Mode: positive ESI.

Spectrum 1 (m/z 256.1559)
95.087=20 C7H11+;
97.067=8 C6H9O+;
98.062=13 C5H8NO+;
109.066=13 C7H9O+;
109.102=23 C8H13+;
111.083=8 C7H11O+;
119.087=14 C9H11+;
121.103=9 C9H13+;
123.081=29;
137.097=100 C9H13O+;
138.101=10;
139.077=17 C8H11O2+;
179.106=16;
256.154=8 C13H22NO4+ precursor
Which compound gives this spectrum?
Ion formula C13H22NO4+; adduct and structure open. Elutes at 688 s.

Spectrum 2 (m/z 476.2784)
95.087=25 C7H11+;
98.984=14 H4O4P+;
109.068=15;
121.102=15 C9H13+;
123.044=22;
123.081=33;
137.059=16;
155.070=14 C8H11O3+;
181.083=14;
197.079=13;
255.123=17;
304.265=28 C20H34NO+;
335.260=100 C21H35O3+;
336.263=20
What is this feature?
lysophosphatidylethanolamine; LPE 18:3; C23H42NO7P; [M+H]+. Elutes at 386 s.

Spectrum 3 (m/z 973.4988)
141.020=100 C6H5O4+;
159.031=88 C6H7O5+;
163.062=12 C6H11O5+;
177.041=67 C6H9O6+;
203.182=15 C15H23+;
217.197=14 C16H25+;
317.052=29 C12H13O10+;
335.061=19;
353.072=31;
405.354=14 C30H45+;
423.364=97 C30H47O+;
424.365=34;
441.373=83 C30H49O2+;
442.377=21
Identity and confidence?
Ion C48H77O20+, likely [M+H]+ of C48H76O20; structure open. Elutes at 339 s.

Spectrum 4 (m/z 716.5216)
123.043=13;
137.060=7;
195.102=5;
209.080=5;
223.095=5;
237.111=5;
239.238=6 C16H31O+;
255.122=5;
306.279=4 C20H36NO+;
329.160=6;
337.275=5 C21H37O3+;
575.503=100;
576.508=43;
577.507=7
Annotation?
Lipid: PE 34:2 (C39H74NO8P, [M+H]+). Elutes at 585 s.

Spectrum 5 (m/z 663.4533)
97.066=3;
123.082=4;
383.141=10 C22H24O4P+;
439.204=34 C26H32O4P+;
440.209=10;
495.266=100 C30H40O4P+;
496.271=36;
497.273=7;
551.328=56 C34H48O4P+;
552.331=24;
553.334=5;
607.390=33 C38H56O4P+ loss of C4H8;
608.396=15;
663.453=12 C42H64O4P+ precursor
Identity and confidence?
[M+H]+, C42H63O4P, CC(C)(C)c1ccc(OP(=O)(Oc2ccc(C(C)(C)C)cc2C(C)(C)C)Oc2ccc(C(C)(C)C)cc2C(C)(C)C)c(C(C)(C)C)c1, Tris(2,4-di-tert-butylphenyl)phosphate [level 2]. Elutes at 691 s.

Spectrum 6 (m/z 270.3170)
100.112=1;
102.130=2;
107.087=1;
109.066=1;
113.060=1;
121.101=2;
123.082=3;
137.096=1;
139.009=2;
139.111=1;
184.208=3 C12H26N+ loss of C6H14;
186.223=44 C12H28N+ loss of C6H12;
187.226=4;
270.317=100 C18H40N+ precursor
What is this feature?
Ion formula C18H40N+; adduct and structure open. Class: Organonitrogen compounds. Elutes at 401 s.

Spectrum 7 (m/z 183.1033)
91.057=5;
93.073=8 C7H9+ loss of C3H6O3;
95.086=19 C7H11+ loss of C3H4O3;
103.056=7 C8H7+ loss of C2H8O3;
105.069=7;
115.054=6 C9H7+ loss of CH8O3;
116.973=9;
119.088=12 C9H11+ loss of CH2O2 + H2O;
123.082=100;
123.121=7;
124.085=17;
125.062=11 C7H9O2+ loss of C3H6O
Identity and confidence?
Ion formula C10H15O3+; adduct and structure open. Elutes at 632 s.

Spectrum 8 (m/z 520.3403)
86.098=6 C5H12N+;
104.109=24 C5H14NO+;
105.111=1;
125.002=7 C2H6O4P+;
166.065=3;
184.075=100 C5H15NO4P+;
185.078=6;
258.111=2;
337.274=3;
502.331=4;
520.340=13 C26H51NO7P+ precursor
Identity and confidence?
[M+H]+ of LPC 18:2, C26H50NO7P (rule-based lipid annotation). Elutes at 409 s.

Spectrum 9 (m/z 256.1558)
95.087=17 C7H11+;
97.067=7 C6H9O+;
98.062=8 C5H8NO+;
99.046=11 C5H7O2+;
109.067=7 C7H9O+;
109.102=23 C8H13+;
111.045=6 C6H7O2+;
121.102=9 C9H13+;
122.074=9;
123.081=24;
133.103=7 C10H13+;
137.098=100 C9H13O+;
139.077=30 C8H11O2+;
179.107=15
Which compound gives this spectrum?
Ion formula C13H22NO4+; adduct and structure open. Elutes at 647 s.

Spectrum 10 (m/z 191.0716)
91.056=36 C7H7+;
102.048=25;
103.056=23 C8H7+ loss of C3H4O3;
105.035=28 C7H5O+ loss of C4H6O2;
118.043=43;
119.050=96 C8H7O+ loss of C3H4O2;
120.057=17;
132.058=100;
133.030=88 C8H5O2+ loss of C3H6O;
135.045=20 C8H7O2+ loss of C3H4O;
147.044=41 C9H7O2+ loss of C2H4O;
148.055=64;
160.053=18;
163.077=48 C10H11O2+ loss of CO
Which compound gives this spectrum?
Ion formula C11H11O3+; adduct and structure open. Elutes at 218 s.

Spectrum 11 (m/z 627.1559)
85.029=3;
97.031=2;
109.029=1;
127.040=3;
145.051=3;
209.081=1;
303.051=100 C15H11O7+;
304.055=15;
305.056=3;
479.988=1;
623.030=2;
624.034=22;
625.037=3
What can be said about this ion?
Ion formula C27H31O17+; adduct and structure open. Elutes at 216 s.
Candidates, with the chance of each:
  Delphinidin 3,5-diglucoside, OCC1OC(Oc2cc3c(OC4OC(CO)C(O)C(O)C4O)cc(O)cc3[o+]c2-c2cc(O)c(O)c(O)c2)C(O)C(O)C1O as [M]+ 0.18
  q-Gal-glu, O=c1c(OC2OC(CO)C(O)C(O)C2O)c(-c2ccc(O)c(O)c2)oc2cc(OC3OC(CO)C(O)C(O)C3O)cc(O)c12 as [M+H]+ 0.08
  none of these 0.74

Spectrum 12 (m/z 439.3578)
107.087=20 C8H11+;
109.102=25 C8H13+;
121.102=27 C9H13+;
123.043=23;
133.102=22 C10H13+;
135.118=21 C10H15+;
147.118=24 C11H15+;
149.134=18 C11H17+;
181.085=19;
189.165=51 C14H21+;
191.180=55 C14H23+;
203.181=100 C15H23+;
204.184=20;
209.080=27
What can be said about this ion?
Ion formula C30H47O2+; adduct and structure open. Elutes at 545 s.

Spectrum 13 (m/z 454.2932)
99.045=6 C5H7O2+;
109.066=8 C7H9O+;
109.103=6 C8H13+;
121.065=8 C8H9O+;
123.043=7;
155.013=6;
193.085=8;
197.081=6;
209.081=12;
255.122=6;
282.281=13 C18H36NO+;
313.275=100 C19H37O3+;
314.280=26;
325.164=6
What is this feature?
LPE 16:0, C21H44NO7P, [M+H]+; lysophosphatidylethanolamine by its class-specific fragments. Elutes at 416 s.

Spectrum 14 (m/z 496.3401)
86.098=3;
95.086=2;
104.108=18 C5H14NO+;
123.043=2;
125.002=6 C2H6O4P+;
166.065=2;
184.075=100 C5H15NO4P+;
185.077=6;
209.079=3;
258.113=3;
313.274=6 C19H37O3+;
478.332=4;
479.335=2;
496.341=17 C24H51NO7P+ precursor
Identity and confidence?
[M+H]+ of LPC 16:0, C24H50NO7P (rule-based lipid annotation). Branching and the place of the chain on the backbone are not determined. Elutes at 419 s.

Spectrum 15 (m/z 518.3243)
86.098=7 C5H12N+;
104.108=23 C5H14NO+;
105.111=2;
123.044=1;
125.001=8 C2H6O4P+;
137.097=1;
166.065=3;
184.075=100 C5H15NO4P+;
185.078=7;
258.111=2;
335.260=2;
500.311=3;
501.318=1;
518.325=12 C26H49NO7P+ precursor
What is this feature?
LPC 18:3, C26H48NO7P, [M+H]+; lysophosphatidylcholine by its class-specific fragments. Elutes at 391 s.

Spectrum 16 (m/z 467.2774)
85.104=9;
95.088=9;
98.985=23 H4O4P+;
109.103=7 C8H13+;
123.045=13;
123.081=11;
137.001=9 C3H6O4P+;
155.011=95 C3H8O5P+;
193.086=11 C11H13O3+;
239.240=10 C16H31O+;
267.123=7;
313.276=100 C19H37O3+;
314.278=10;
449.265=8
Identity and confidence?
Ion formula C22H44O8P+; adduct and structure open. Elutes at 427 s.

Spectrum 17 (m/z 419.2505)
86.098=8 C5H12N+;
97.994=5;
132.103=9 C6H14NO2+;
163.077=8 C10H11O2+;
173.129=100 C8H17N2O2+;
174.133=9;
191.070=22;
201.123=12 C9H17N2O3+;
219.133=11;
237.114=6;
303.053=8
What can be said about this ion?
Ion C18H35N4O7+, likely [M+H]+ of C18H34N4O7; structure open. Class: Polypeptides. Elutes at 215 s.
Candidates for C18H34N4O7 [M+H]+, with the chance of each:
  CC(C)CC(NC(=O)C(CO)NC(=O)C(CC(C)C)NC(=O)C(N)CO)C(=O)O (in silico) 0.04
  CCC(C)C(NC(=O)C(N)CO)C(=O)NC(CO)C(=O)NC(CC(C)C)C(=O)O (in silico) 0.03
  CCC(C)C(NC(=O)C(CO)NC(=O)C(NC(=O)C(N)CO)C(C)CC)C(=O)O (in silico) 0.03
  none of these 0.90

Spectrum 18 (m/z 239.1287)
79.056=11 C6H7+;
91.057=11;
95.087=15 C7H11+;
105.071=22 C8H9+;
107.087=11 C8H11+;
109.066=14 C7H9O+;
119.087=16 C9H11+;
121.101=24 C9H13+;
123.045=12;
123.082=100;
133.102=18 C10H13+;
137.097=29 C9H13O+;
145.103=13 C11H13+ loss of C2H6O4;
163.113=15 C11H15O+ loss of C2H4O3
Best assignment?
Ion formula C13H19O4+; adduct and structure open. Elutes at 649 s.
Candidates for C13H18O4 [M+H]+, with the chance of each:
  CC12C=CC3(OO1)C(C)(C)CCC(=O)C3(C)O2 0.13
  none of these 0.87

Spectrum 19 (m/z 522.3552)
86.098=3;
97.066=5 C6H9O+;
104.109=17 C5H14NO+;
123.043=3;
123.082=3;
125.000=7 C2H6O4P+;
139.076=3;
184.075=100 C5H15NO4P+;
185.080=5;
195.100=3;
197.080=3;
339.293=4 C21H39O3+;
504.342=3;
522.357=10 C26H53NO7P+ precursor
Which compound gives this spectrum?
[M+H]+ of LPC 18:1, C26H52NO7P (rule-based lipid annotation). Elutes at 432 s.

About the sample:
Study organism: Homo sapiens
Mass spectrometer: maXis II
Sample: food description: DAGBANTUYA; material: cowpea
Data set: Foodomics - Workshop Dataset
